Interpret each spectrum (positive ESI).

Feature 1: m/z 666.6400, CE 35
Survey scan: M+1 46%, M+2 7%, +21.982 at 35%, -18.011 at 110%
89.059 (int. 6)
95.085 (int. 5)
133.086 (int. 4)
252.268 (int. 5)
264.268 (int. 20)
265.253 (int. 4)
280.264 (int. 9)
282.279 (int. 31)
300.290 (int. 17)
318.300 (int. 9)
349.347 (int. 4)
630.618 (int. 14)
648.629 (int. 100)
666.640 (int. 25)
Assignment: Ion formula C42H84NO4+; adduct and structure open. RT 572 s.
Fragment ions: 95.085: C7H11+; 252.268: C17H34N+; 264.268: C18H34N+; 265.253: C18H33O+; 280.264: C18H34NO+; 282.279: C18H36NO+; 300.290: C18H38NO2+; 318.300: C18H40NO3+; 630.618: C42H80NO2+ loss of 2 H2O; 648.629: C42H82NO3+ loss of H2O; 666.640: C42H84NO4+ (precursor)

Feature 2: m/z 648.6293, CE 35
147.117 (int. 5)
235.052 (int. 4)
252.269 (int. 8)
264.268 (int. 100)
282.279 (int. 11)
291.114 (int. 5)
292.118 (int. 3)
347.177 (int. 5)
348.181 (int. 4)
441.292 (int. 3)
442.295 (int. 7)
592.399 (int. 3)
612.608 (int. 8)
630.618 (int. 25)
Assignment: Ion formula C42H82NO3+; adduct and structure open. RT 596 s.
Fragment ions: 147.117: C11H15+; 252.269: C17H34N+; 264.268: C18H34N+; 282.279: C18H36NO+; 612.608: C42H78NO+ loss of 2 H2O; 630.618: C42H80NO2+ loss of H2O

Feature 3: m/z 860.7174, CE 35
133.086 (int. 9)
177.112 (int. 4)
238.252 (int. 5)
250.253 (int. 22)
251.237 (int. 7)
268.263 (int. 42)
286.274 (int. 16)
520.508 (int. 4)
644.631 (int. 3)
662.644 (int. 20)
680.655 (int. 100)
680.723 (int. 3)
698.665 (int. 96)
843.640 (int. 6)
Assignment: Ion C49H98NO10+, likely [M+H]+ of C49H97NO10; structure open. RT 549 s.
Fragment ions: 238.252: C16H32N+; 250.253: C17H32N+; 251.237: C17H31O+; 268.263: C17H34NO+; 286.274: C17H36NO2+; 662.644: C43H84NO3+ loss of C6H14O7; 680.655: C43H86NO4+ loss of C6H12O6; 698.665: C43H88NO5+ loss of C6H10O5

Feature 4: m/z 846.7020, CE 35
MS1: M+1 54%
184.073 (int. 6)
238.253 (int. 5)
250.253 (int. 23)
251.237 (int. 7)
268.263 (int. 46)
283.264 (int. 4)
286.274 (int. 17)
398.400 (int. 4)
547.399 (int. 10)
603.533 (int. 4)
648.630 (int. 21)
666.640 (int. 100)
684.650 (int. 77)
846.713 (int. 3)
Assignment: Ion C48H96NO10+, likely [M+H]+ of C48H95NO10; structure open. RT 539 s.
Fragment ions: 238.253: C16H32N+; 250.253: C17H32N+; 251.237: C17H31O+; 268.263: C17H34NO+; 286.274: C17H36NO2+; 398.400: C25H52NO2+; 648.630: C42H82NO3+ loss of C6H14O7; 666.640: C42H84NO4+ loss of C6H12O6; 684.650: C42H86NO5+ loss of C6H10O5

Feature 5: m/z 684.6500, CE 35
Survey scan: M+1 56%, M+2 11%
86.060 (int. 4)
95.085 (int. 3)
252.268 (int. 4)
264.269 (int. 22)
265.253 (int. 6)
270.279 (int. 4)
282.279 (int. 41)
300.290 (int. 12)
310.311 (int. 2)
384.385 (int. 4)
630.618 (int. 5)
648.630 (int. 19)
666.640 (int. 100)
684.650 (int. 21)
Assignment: Ion formula C42H86NO5+; adduct and structure open. RT 598 s.
Fragment ions: 252.268: C17H34N+; 264.269: C18H34N+; 265.253: C18H33O+; 282.279: C18H36NO+; 300.290: C18H38NO2+; 384.385: C24H50NO2+; 630.618: C42H80NO2+ loss of 3 H2O; 648.630: C42H82NO3+ loss of 2 H2O; 666.640: C42H84NO4+ loss of H2O; 684.650: C42H86NO5+ (precursor)

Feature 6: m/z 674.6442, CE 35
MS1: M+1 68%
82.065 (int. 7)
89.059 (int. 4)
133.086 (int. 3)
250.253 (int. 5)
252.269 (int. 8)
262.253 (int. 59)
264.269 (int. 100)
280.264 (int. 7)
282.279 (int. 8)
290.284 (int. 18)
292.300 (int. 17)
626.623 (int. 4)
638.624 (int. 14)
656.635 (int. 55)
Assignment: ceramide; Cer 44:3;O2; C44H83NO3; [M+H]+. RT 597 s.
Fragment ions: 82.065: C5H8N+; 250.253: C17H32N+; 252.269: C17H34N+; 262.253: C18H32N+; 264.269: C18H34N+; 280.264: C18H34NO+; 282.279: C18H36NO+; 290.284: C20H36N+; 292.300: C20H38N+; 638.624: C44H80NO+ loss of 2 H2O; 656.635: C44H82NO2+ loss of H2O

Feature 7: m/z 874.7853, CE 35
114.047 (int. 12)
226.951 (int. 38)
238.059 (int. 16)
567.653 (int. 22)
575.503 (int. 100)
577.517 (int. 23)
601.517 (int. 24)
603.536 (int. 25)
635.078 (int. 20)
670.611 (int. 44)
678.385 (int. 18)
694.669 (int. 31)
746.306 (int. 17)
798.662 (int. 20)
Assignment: Ion formula C55H104NO6+; adduct and structure open. RT 592 s.
Fragment ions: 114.047: C9H6+•; 575.503: C37H67O4+; 577.517: C37H69O4+; 601.517: C39H69O4+; 670.611: C44H80NO3+; 694.669: C44H88NO4+ loss of C11H16O2

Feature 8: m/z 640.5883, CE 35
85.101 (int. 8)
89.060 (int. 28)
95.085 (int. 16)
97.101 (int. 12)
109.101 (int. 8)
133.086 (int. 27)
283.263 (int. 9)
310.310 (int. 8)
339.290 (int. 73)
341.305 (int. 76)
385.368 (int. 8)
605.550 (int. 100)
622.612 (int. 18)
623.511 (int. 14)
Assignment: Ion C39H78NO5+, likely [M+NH4]+ of C39H74O5; structure open. Class: Glycerolipids. RT 586 s.
Fragment ions: 85.101: C6H13+; 95.085: C7H11+; 97.101: C7H13+; 109.101: C8H13+; 283.263: C18H35O2+; 310.310: C20H40NO+; 339.290: C21H39O3+; 341.305: C21H41O3+; 385.368: C24H49O3+; 605.550: C39H73O4+ loss of H2O + NH3

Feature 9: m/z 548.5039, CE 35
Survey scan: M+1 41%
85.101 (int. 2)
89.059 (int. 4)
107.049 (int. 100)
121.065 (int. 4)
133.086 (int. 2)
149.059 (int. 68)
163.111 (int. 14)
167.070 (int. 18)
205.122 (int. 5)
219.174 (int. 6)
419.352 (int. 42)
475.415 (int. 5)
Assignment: Ion formula C35H66NO3+; adduct and structure open. RT 547 s.
Fragment ions: 107.049: C7H7O+; 121.065: C8H9O+; 149.059: C9H9O2+; 163.111: C11H15O+; 167.070: C9H11O3+; 205.122: C13H17O2+; 219.174: C15H23O+; 419.352: C27H47O3+ loss of C8H19N; 475.415: C31H55O3+ loss of C4H11N

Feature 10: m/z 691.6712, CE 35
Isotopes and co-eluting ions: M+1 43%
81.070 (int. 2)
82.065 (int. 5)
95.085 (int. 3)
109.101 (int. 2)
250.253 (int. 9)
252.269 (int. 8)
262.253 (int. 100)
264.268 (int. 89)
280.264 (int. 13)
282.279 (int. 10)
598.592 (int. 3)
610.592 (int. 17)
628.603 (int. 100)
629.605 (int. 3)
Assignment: Ion C44H87N2O3+, likely [M+NH4]+ of C44H83NO3; structure open. RT 560 s.
Fragment ions: 82.065: C5H8N+; 250.253: C17H32N+; 252.269: C17H34N+; 262.253: C18H32N+; 264.268: C18H34N+; 280.264: C18H34NO+; 282.279: C18H36NO+; 610.592: C42H76NO+ loss of C2H11NO2; 628.603: C42H78NO2+ loss of C2H9NO

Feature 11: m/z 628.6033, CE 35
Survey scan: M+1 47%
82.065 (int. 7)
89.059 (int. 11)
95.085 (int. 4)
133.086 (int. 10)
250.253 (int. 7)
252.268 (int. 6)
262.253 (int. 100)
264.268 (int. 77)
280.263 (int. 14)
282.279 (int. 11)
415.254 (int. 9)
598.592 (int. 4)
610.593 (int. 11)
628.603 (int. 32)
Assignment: Ion formula C42H78NO2+; adduct and structure open. RT 559 s.
Fragment ions: 82.065: C5H8N+; 95.085: C7H11+; 250.253: C17H32N+; 252.268: C17H34N+; 262.253: C18H32N+; 264.268: C18H34N+; 280.263: C18H34NO+; 282.279: C18H36NO+; 598.592: C41H76NO+ loss of CH2O; 610.593: C42H76NO+ loss of H2O; 628.603: C42H78NO2+ (precursor)

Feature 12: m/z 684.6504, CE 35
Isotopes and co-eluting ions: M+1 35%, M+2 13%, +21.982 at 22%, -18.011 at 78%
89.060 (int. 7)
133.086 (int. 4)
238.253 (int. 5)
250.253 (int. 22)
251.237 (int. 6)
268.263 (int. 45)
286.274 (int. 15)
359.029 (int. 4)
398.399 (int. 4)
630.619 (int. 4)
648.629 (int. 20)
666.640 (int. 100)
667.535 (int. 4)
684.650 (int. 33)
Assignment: Ion C42H86NO5+, likely [M+H]+ of C42H85NO5; structure open. RT 571 s.
Fragment ions: 238.253: C16H32N+; 250.253: C17H32N+; 251.237: C17H31O+; 268.263: C17H34NO+; 286.274: C17H36NO2+; 648.629: C42H82NO3+ loss of 2 H2O; 666.640: C42H84NO4+ loss of H2O; 684.650: C42H86NO5+ (precursor)

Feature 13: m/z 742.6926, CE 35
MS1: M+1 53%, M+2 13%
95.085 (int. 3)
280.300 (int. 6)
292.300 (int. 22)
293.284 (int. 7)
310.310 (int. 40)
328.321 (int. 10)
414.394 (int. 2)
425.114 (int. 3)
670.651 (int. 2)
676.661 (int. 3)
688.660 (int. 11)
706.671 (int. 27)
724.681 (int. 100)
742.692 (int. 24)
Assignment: Formula C45H91NO6 ([M+H]+), rings plus double bonds: 1. No structure assigned. RT 616 s.
Fragment ions: 280.300: C19H38N+; 292.300: C20H38N+; 293.284: C20H37O+; 310.310: C20H40NO+; 328.321: C20H42NO2+; 688.660: C45H86NO3+ loss of 3 H2O; 706.671: C45H88NO4+ loss of 2 H2O; 724.681: C45H90NO5+ loss of H2O; 742.692: C45H92NO6+ (precursor)

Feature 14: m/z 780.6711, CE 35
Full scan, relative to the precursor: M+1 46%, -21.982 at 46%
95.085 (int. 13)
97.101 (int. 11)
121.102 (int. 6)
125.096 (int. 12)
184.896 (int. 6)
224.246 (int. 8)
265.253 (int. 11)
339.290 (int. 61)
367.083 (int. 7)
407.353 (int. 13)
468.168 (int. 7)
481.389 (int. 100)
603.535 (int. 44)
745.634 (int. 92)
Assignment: Ion C47H90NO7+, likely [M+NH4]+ of C47H86O7; structure open. RT 552 s.
Fragment ions: 95.085: C7H11+; 97.101: C7H13+; 121.102: C9H13+; 125.096: C8H13O+; 265.253: C18H33O+; 339.290: C21H39O3+; 407.353: C26H47O3+; 481.389: C29H53O5+; 603.535: C39H71O4+ loss of C8H19NO3; 745.634: C47H85O6+ loss of H2O + NH3

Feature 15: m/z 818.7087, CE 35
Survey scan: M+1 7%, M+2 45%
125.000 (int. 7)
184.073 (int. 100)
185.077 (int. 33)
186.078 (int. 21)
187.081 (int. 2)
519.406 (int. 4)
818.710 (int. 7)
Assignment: No confident match or formula. RT 579 s.

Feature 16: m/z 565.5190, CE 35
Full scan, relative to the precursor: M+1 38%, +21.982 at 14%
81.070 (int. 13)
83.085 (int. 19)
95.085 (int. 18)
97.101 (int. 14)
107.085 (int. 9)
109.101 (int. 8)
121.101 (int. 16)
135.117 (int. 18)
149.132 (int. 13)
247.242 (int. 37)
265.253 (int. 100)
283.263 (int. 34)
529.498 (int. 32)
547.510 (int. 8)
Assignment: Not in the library, but it fragments like DG 36:2 offset by -56.0262 = -C3H4O. Formula C36H68O4, [M+H]+. The scaffold is a hypothesis. RT 569 s.
Fragment ions: 81.070: C6H9+; 83.085: C6H11+; 95.085: C7H11+; 97.101: C7H13+; 109.101: C8H13+; 121.101: C9H13+; 135.117: C10H15+; 149.132: C11H17+; 247.242: C18H31+; 265.253: C18H33O+; 283.263: C18H35O2+; 529.498: C36H65O2+ loss of 2 H2O; 547.510: C36H67O3+ loss of H2O

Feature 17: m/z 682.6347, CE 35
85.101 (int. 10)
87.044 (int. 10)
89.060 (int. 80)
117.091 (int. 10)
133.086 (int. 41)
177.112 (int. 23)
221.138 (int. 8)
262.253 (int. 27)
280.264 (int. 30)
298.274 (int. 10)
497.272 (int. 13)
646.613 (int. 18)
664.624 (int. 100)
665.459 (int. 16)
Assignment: Ion C42H84NO5+, likely [M+H]+ of C42H83NO5; structure open. Class: Sphingolipids. RT 579 s.
Fragment ions: 85.101: C6H13+; 87.044: C4H7O2+; 117.091: C6H13O2+; 262.253: C18H32N+; 280.264: C18H34NO+; 298.274: C18H36NO2+; 646.613: C42H80NO3+ loss of 2 H2O; 664.624: C42H82NO4+ loss of H2O

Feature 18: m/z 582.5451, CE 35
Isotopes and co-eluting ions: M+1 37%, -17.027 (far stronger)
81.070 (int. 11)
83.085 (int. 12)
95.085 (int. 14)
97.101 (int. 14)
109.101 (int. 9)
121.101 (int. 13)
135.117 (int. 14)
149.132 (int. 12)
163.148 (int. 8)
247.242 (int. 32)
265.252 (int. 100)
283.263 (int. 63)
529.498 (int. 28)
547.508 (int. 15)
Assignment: Ion formula C36H72NO4+; adduct and structure open. Class: Fatty Acyls. RT 565 s.
Fragment ions: 81.070: C6H9+; 83.085: C6H11+; 95.085: C7H11+; 97.101: C7H13+; 109.101: C8H13+; 121.101: C9H13+; 135.117: C10H15+; 149.132: C11H17+; 163.148: C12H19+; 247.242: C18H31+; 265.252: C18H33O+; 283.263: C18H35O2+; 529.498: C36H65O2+ loss of 2 H2O + NH3; 547.508: C36H67O3+ loss of H2O + NH3

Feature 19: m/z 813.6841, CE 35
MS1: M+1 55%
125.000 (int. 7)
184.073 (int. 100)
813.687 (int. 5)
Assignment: Ion C47H94N2O6P+, likely [M+H]+ of C47H93N2O6P; structure open. RT 542 s.
Fragment ions: 125.000: C2H6O4P+; 184.073: C5H15NO4P+; 813.687: C47H94N2O6P+ (precursor)

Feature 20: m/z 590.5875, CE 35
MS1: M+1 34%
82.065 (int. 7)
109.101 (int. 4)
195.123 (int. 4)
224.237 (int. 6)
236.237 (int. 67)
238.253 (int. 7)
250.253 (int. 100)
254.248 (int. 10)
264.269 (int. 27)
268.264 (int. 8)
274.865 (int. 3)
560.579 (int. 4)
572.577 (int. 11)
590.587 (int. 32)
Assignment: Ion formula C39H76NO2+; adduct and structure open. Class: Sphingolipids. RT 579 s.
Fragment ions: 82.065: C5H8N+; 224.237: C15H30N+; 236.237: C16H30N+; 238.253: C16H32N+; 250.253: C17H32N+; 254.248: C16H32NO+; 264.269: C18H34N+; 268.264: C17H34NO+; 572.577: C39H74NO+ loss of H2O; 590.587: C39H76NO2+ (precursor)

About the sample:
Organism or sample type: Homo sapiens
Mass spectrometer: Obitrap ID-X Tribrid
Run details: method: reversed-phase C18, positive ESI, lipidomics; decomposition stage: Skeletonised; time: 834 days post-mortem; clinical group: deceased body donor; material: tibial bone
Title: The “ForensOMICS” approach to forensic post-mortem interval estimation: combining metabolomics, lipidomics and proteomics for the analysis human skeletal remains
